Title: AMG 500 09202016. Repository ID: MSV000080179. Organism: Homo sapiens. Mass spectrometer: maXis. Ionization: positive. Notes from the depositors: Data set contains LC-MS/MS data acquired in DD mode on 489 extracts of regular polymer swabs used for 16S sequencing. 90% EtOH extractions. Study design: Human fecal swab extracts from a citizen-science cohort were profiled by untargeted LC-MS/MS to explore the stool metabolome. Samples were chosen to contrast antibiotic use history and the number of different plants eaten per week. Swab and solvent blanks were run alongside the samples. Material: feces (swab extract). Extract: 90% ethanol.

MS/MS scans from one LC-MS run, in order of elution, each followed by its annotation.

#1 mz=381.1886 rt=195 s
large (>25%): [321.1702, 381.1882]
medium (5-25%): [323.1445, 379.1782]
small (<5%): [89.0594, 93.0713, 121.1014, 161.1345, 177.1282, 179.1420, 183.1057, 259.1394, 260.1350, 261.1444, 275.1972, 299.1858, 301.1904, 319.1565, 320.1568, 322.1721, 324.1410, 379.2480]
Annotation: Likely formula C18H30O7 ([M+Na]+, ion C18H30NaO7+).
Peak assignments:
- 89.0594 C4H9O2+
- 121.1014 C9H13+
- 177.1282 C12H17O+
- 179.1420 C12H19O+
- 261.1444 C14H22NaO3+ (C4H8O4 lost)
- 275.1972 C16H28NaO2+ (C2H2O5 lost)
- 299.1858 C16H27O5+ (C2H3NaO2 lost)
- 321.1702 C18H25O5+ (H5NaO2 lost)
- 323.1445 C15H24NaO6+ (C3H6O lost)
- 381.1882 C18H30NaO7+ (precursor)
Possible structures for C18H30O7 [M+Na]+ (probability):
- 2-[6-(2,4-diacetyloxybutyl)-3-methyloxan-2-yl]ethyl acetate, CC(=O)OCCC(CC1CCC(C)C(CCOC(C)=O)O1)OC(C)=O (0.18)
- not listed (0.82)

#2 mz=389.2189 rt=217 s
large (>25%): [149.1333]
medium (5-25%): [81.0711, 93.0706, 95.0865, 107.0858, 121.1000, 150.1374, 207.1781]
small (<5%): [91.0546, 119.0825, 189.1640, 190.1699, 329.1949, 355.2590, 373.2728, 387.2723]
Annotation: Likely formula C19H32O8 ([M+H]+, ion C19H33O8+). Likely class: Carboxylic acids and derivatives.
Peak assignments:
- 93.0706 C7H9+
- 107.0858 C8H11+
- 121.1000 C9H13+
- 149.1333 C11H17+
- 189.1640 C14H21+
- 329.1949 C17H29O6+ (C2H4O2 lost)

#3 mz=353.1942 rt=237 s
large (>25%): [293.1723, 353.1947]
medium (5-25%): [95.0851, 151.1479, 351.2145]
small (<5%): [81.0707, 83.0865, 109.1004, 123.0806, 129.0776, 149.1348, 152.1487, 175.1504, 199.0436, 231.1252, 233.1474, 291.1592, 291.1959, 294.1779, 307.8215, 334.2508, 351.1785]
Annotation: Likely formula C17H30O6 ([M+Na]+, ion C17H30NaO6+).
Peak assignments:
- 81.0707 C6H9+
- 83.0865 C6H11+
- 95.0851 C7H11+
- 109.1004 C8H13+
- 123.0806 C8H11O+
- 151.1479 C11H19+
- 293.1723 C15H26NaO4+ (C2H4O2 lost)
- 353.1947 C17H30NaO6+ (precursor)
Possible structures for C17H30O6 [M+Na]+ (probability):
- (3,7-diacetyloxy-2,8-dimethylnonan-5-yl) acetate, CC(=O)OC(CC(OC(C)=O)C(C)C)CC(OC(C)=O)C(C)C (0.11)
- 2,2-bis(acetyloxymethyl)nonyl acetate, CCCCCCCC(COC(C)=O)(COC(C)=O)COC(C)=O (0.11)
- not listed (0.78)

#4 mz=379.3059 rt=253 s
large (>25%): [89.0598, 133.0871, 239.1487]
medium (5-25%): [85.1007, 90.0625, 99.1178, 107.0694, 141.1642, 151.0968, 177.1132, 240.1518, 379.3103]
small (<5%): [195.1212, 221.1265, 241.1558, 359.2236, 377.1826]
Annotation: Likely formula C20H42O6 ([M+H]+, ion C20H43O6+).
Peak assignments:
- 85.1007 C6H13+
- 89.0598 C4H9O2+
- 99.1178 C7H15+
- 107.0694 C4H11O3+
- 141.1642 C10H21+
- 151.0968 C6H15O4+
- 195.1212 C8H19O5+ (C12H24O lost)
- 239.1487 C10H23O6+ (C10H20 lost)
Possible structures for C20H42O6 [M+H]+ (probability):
- 2-[2-[2-[2-(2-decoxyethoxy)ethoxy]ethoxy]ethoxy]ethanol, CCCCCCCCCCOCCOCCOCCOCCOCCO (0.43)
- CCCCCCCCC(C)OCCOCCOCCOCCOCCO (0.17)
- CCCCCCC(C)CCOCCOCCOCCOCCOCCO (0.04)
- not listed (0.36)

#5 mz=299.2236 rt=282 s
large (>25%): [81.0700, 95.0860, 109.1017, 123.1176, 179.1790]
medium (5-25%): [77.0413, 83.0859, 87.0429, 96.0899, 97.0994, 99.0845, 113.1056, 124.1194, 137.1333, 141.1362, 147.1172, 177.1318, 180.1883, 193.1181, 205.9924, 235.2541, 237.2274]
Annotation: Likely formula C17H30O4 ([M+H]+, ion C17H31O4+).
Peak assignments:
- 81.0700 C6H9+
- 83.0859 C6H11+
- 87.0429 C4H7O2+
- 95.0860 C7H11+
- 109.1017 C8H13+ (C9H18O4 lost)
- 123.1176 C9H15+ (C8H16O4 lost)
- 137.1333 C10H17+ (C7H14O4 lost)
- 147.1172 C11H15+ (C6H16O4 lost)
- 179.1790 C13H23+ (C4H8O4 lost)

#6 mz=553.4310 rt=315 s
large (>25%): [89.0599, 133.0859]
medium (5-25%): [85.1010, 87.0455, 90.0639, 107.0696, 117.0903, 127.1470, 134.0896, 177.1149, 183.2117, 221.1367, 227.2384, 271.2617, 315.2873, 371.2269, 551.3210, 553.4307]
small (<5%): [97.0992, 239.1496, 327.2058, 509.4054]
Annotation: Likely formula C29H60O9 ([M+H]+, ion C29H61O9+). Likely class: Organooxygen compounds.
Peak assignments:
- 85.1010 C6H13+
- 89.0599 C4H9O2+
- 107.0696 C4H11O3+
- 117.0903 C6H13O2+
- 127.1470 C9H19+
- 133.0859 C6H13O3+
- 183.2117 C13H27+
- 221.1367 C10H21O5+
- 239.1496 C10H23O6+
- 271.2617 C17H35O2+
- 315.2873 C19H39O3+
- 371.2269 C16H35O9+ (C13H26 lost)
- 509.4054 C27H57O8+ (C2H4O lost)
- 553.4307 C29H61O9+ (precursor)
Possible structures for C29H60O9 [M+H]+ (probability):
- CCCCCCCCCCCCCOCCOCCOCCOCCOCCOCCOCCOCCO (0.36)
- CC(C)CCCCCCCCCCOCCOCCOCCOCCOCCOCCOCCOCCO (0.05)
- not listed (0.59)

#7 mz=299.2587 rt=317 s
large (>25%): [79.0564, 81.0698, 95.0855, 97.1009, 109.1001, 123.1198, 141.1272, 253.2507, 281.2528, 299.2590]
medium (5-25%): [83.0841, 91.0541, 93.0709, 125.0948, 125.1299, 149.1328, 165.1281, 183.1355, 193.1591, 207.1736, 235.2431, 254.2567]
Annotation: Composition C18H35O3+; not identified further.
Peak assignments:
- 81.0698 C6H9+
- 91.0541 C7H7+
- 95.0855 C7H11+
- 97.1009 C7H13+
- 109.1001 C8H13+ (C10H22O3 lost)
- 141.1272 C9H17O+ (C9H18O2 lost)
- 149.1328 C11H17+ (C7H18O3 lost)
- 235.2431 C17H31+ (CH2O2 + H2O lost)
- 253.2507 C17H33O+ (CH2O2 lost)
- 299.2590 C18H35O3+ (precursor)

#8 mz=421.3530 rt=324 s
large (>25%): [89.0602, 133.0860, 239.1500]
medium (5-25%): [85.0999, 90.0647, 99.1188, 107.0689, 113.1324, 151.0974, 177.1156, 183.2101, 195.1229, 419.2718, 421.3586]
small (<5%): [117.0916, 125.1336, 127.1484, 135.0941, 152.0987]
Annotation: Likely formula C23H48O6 ([M+H]+, ion C23H49O6+). Likely class: Organooxygen compounds.
Peak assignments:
- 113.1324 C8H17+
- 117.0916 C6H13O2+
- 183.2101 C13H27+
- 195.1229 C8H19O5+
- 239.1500 C10H23O6+ (C13H26 lost)
Possible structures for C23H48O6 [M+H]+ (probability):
- 2-[2-[2-[2-(2-tridecoxyethoxy)ethoxy]ethoxy]ethoxy]ethanol, CCCCCCCCCCCCCOCCOCCOCCOCCOCCO (0.46)
- CC(C)CC(C)CC(C)CC(C)COCCOCCOCCOCCOCCO (0.04)
- CC(C)CC(C)CCCC(C)CCOCCOCCOCCOCCOCCO (0.03)
- not listed (0.47)

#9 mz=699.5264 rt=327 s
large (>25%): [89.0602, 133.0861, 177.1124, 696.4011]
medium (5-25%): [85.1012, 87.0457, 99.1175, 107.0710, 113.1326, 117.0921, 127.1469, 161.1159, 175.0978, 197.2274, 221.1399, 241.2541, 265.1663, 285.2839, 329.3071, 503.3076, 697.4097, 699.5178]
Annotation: Likely formula C36H74O12 ([M+H]+, ion C36H75O12+). Likely class: Organooxygen compounds.
Peak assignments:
- 85.1012 C6H13+
- 89.0602 C4H9O2+
- 99.1175 C7H15+
- 107.0710 C4H11O3+
- 113.1326 C8H17+
- 127.1469 C9H19+
- 133.0861 C6H13O3+
- 161.1159 C8H17O3+
- 177.1124 C8H17O4+
- 503.3076 C22H47O12+ (C14H28 lost)
- 699.5178 C36H75O12+ (precursor)
Possible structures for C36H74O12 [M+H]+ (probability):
- CCCCCCCCCCCCCCOCCOCCOCCOCCOCCOCCOCCOCCOCCOCCOCCO (0.47)
- not listed (0.53)

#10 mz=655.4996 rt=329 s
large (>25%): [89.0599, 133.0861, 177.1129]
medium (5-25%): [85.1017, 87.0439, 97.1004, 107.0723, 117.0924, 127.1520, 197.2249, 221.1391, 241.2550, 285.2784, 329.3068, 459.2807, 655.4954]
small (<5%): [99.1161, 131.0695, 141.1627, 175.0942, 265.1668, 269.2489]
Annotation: Likely formula C34H70O11 ([M+H]+, ion C34H71O11+). Likely class: Organooxygen compounds.
Peak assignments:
- 85.1017 C6H13+
- 87.0439 C4H7O2+
- 89.0599 C4H9O2+
- 97.1004 C7H13+
- 99.1161 C7H15+
- 131.0695 C6H11O3+
- 133.0861 C6H13O3+
- 141.1627 C10H21+
- 177.1129 C8H17O4+
- 197.2249 C14H29+
- 221.1391 C10H21O5+
- 269.2489 C17H33O2+
- 285.2784 C18H37O2+
- 459.2807 C20H43O11+ (C14H28 lost)
- 655.4954 C34H71O11+ (precursor)
Possible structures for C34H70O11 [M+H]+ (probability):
- CCCCCCCCCCCCCCOCCOCCOCCOCCOCCOCCOCCOCCOCCOCCO (0.47)
- not listed (0.53)

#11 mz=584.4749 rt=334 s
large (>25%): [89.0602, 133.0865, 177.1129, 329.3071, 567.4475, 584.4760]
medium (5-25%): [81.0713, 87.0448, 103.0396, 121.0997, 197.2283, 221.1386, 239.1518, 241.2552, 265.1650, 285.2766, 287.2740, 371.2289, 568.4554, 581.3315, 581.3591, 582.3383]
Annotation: Likely formula C30H62O9 ([M+NH4]+, ion C30H66NO9+). Likely class: Organooxygen compounds.
Peak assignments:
- 87.0448 C4H7O2+
- 89.0602 C4H9O2+
- 103.0396 C4H7O3+
- 133.0865 C6H13O3+
- 177.1129 C8H17O4+
- 221.1386 C10H21O5+
- 265.1650 C12H25O6+
- 285.2766 C18H37O2+
- 287.2740 C21H35+
- 371.2289 C16H35O9+
- 567.4475 C30H63O9+ (NH3 lost)
- 584.4760 C30H66NO9+ (precursor)
Possible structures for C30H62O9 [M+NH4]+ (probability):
- CCCCCCCCCCCCCCOCCOCCOCCOCCOCCOCCOCCOCCO (0.51)
- not listed (0.49)

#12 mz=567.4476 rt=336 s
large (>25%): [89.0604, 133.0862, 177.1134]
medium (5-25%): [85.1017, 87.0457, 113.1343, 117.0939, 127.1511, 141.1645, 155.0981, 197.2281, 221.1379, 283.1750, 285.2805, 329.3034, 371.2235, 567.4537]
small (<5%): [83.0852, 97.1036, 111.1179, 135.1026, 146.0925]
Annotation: Likely formula C30H62O9 ([M+H]+, ion C30H63O9+). Likely class: Organooxygen compounds.
Peak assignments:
- 83.0852 C6H11+
- 85.1017 C6H13+
- 89.0604 C4H9O2+
- 133.0862 C6H13O3+
- 141.1645 C10H21+
- 221.1379 C10H21O5+
- 283.1750 C12H27O7+
- 329.3034 C20H41O3+
Possible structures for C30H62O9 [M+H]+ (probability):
- CCCCCCCCCCCCCCOCCOCCOCCOCCOCCOCCOCCOCCO (0.49)
- not listed (0.51)

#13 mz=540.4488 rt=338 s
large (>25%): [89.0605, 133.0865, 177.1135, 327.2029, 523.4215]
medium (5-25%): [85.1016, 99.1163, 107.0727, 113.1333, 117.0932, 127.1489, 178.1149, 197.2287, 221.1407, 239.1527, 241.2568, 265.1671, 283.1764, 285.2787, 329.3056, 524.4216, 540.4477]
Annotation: Composition C28H62NO8+; not identified further.
Peak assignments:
- 85.1016 C6H13+
- 99.1163 C7H15+
- 113.1333 C8H17+
- 127.1489 C9H19+
- 283.1764 C12H27O7+
- 285.2787 C18H37O2+
- 327.2029 C14H31O8+
- 523.4215 C28H59O8+ (NH3 lost)
- 540.4477 C28H62NO8+ (precursor)

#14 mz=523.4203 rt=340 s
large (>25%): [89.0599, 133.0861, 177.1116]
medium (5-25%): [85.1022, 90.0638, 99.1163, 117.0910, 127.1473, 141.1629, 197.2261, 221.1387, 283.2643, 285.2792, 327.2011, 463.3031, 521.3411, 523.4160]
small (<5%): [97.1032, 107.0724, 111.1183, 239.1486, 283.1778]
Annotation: Likely formula C28H58O8 ([M+H]+, ion C28H59O8+).
Peak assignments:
- 99.1163 C7H15+
- 117.0910 C6H13O2+
- 127.1473 C9H19+
- 141.1629 C10H21+
- 197.2261 C14H29+
- 239.1486 C10H23O6+
- 283.2643 C18H35O2+
- 285.2792 C18H37O2+
- 327.2011 C14H31O8+ (C14H28 lost)
- 523.4160 C28H59O8+ (precursor)
Possible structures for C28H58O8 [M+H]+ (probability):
- CCCCCCCCCCCCCCOCCOCCOCCOCCOCCOCCOCCO (0.45)
- not listed (0.55)

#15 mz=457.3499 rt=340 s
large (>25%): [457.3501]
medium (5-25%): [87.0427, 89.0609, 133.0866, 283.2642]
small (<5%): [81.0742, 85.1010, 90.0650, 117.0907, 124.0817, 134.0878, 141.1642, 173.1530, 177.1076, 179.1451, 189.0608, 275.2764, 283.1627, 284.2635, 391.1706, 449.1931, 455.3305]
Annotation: Likely formula C24H50O6 ([M+Na]+, ion C24H50NaO6+). Likely class: Organooxygen compounds. Another ion of the same compound would help confirm this.
Peak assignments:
- 85.1010 C6H13+
- 117.0907 C6H13O2+
- 141.1642 C10H21+
- 173.1530 C10H21O2+
- 283.2642 C18H35O2+ (C6H15NaO4 lost)
- 457.3501 C24H50NaO6+ (precursor)

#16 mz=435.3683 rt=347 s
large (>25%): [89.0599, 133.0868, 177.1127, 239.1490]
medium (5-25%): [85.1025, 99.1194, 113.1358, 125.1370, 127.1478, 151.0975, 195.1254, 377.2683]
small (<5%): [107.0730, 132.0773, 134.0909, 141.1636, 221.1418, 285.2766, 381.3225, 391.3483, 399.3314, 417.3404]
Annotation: Likely formula C24H50O6 ([M+H]+, ion C24H51O6+).
Peak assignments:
- 127.1478 C9H19+
- 239.1490 C10H23O6+ (C14H28 lost)
- 285.2766 C18H37O2+ (C6H14O4 lost)
Possible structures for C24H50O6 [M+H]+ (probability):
- CCCCCCCCCCCCCCOCCOCCOCCOCCOCCO (0.47)
- not listed (0.53)

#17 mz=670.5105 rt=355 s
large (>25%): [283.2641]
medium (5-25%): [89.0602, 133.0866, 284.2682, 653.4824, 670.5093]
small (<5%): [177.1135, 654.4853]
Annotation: Likely formula C34H68O11 ([M+NH4]+, ion C34H72NO11+). Likely class: Fatty Acyls.
Peak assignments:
- 89.0602 C4H9O2+
- 133.0866 C6H13O3+
- 283.2641 C18H35O2+
- 653.4824 C34H69O11+ (NH3 lost)
- 670.5093 C34H72NO11+ (precursor)
Possible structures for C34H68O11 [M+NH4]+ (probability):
- CCCCCCCCCCCCCCCC(=O)OCCOCCOCCOCCOCCOCCOCCOCCOCCO (0.62)
- not listed (0.38)

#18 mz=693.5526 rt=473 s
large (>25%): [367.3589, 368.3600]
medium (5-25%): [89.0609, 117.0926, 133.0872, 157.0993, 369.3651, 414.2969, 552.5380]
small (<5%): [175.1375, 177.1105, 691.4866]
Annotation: Composition C38H77O10+; not identified further. Another ion of the same compound would help confirm this.
Peak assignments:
- 367.3589 C24H47O2+

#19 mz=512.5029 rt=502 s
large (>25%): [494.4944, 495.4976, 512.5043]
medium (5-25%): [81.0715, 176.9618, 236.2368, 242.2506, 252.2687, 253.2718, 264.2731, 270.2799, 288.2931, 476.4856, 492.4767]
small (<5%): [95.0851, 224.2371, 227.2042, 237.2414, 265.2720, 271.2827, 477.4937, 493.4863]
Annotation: Likely formula C32H65NO3 ([M+H]+, ion C32H66NO3+). Likely class: Sphingolipids.
Peak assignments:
- 236.2368 C16H30N+
- 252.2687 C17H34N+
- 270.2799 C17H36NO+
- 494.4944 C32H64NO2+ (H2O lost)
- 512.5043 C32H66NO3+ (precursor)

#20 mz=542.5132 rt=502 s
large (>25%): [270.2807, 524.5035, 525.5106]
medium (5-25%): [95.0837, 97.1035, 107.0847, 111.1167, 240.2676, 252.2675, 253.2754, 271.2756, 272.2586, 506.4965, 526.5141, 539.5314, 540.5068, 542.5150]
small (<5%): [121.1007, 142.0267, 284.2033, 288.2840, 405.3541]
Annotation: Likely formula C33H67NO4 ([M+H]+, ion C33H68NO4+). Likely class: Sphingolipids.
Peak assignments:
- 107.0847 C8H11+
- 111.1167 C8H15+
- 121.1007 C9H13+
- 240.2676 C16H34N+
- 252.2675 C17H34N+
- 272.2586 C16H34NO2+
- 524.5035 C33H66NO3+ (H2O lost)
- 542.5150 C33H68NO4+ (precursor)
